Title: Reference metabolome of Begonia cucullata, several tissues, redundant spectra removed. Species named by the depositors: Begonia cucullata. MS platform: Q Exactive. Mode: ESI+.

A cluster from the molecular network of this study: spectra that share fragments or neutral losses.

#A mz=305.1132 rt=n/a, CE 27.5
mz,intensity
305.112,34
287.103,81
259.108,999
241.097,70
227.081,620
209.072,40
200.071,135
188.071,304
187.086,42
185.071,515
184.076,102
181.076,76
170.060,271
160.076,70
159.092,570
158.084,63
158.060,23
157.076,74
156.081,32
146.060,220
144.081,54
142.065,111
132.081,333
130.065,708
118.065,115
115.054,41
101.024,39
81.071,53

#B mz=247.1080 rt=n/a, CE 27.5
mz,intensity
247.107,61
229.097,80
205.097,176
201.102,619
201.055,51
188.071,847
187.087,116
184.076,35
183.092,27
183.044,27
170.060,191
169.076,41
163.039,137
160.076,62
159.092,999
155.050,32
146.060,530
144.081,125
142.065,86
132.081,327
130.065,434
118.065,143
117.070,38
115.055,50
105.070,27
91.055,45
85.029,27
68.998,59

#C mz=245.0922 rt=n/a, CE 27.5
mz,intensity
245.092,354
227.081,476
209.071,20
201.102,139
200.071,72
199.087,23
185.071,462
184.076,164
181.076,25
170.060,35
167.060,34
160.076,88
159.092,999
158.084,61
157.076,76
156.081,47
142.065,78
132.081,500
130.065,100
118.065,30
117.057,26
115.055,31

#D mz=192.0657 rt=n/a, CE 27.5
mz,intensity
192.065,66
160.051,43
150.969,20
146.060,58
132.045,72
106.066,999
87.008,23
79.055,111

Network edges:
A vs B: delta m/z 58.005, +C2H2O2
A vs C: delta m/z 60.021, +C2H4O2
C vs D: delta m/z 53.027, +C3H3N

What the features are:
B: Putatively N-Acetyltryptophan (C13H14N2O3, [M+H]+): CC(=O)NC(Cc1c[nH]c2ccccc12)C(=O)O. Compound class: Organic acids and derivatives > Carboxylic acids and derivatives.
A: C15H17N2O5+; most likely C15H16N2O5 as [M+H]+. No structure assigned. Class: Carboxylic acids and derivatives.
C: Ion formula C13H13N2O3+; adduct and structure open. (p = 1.00)
D: Ion formula C10H10NO3+; adduct and structure open. (p = 0.99)
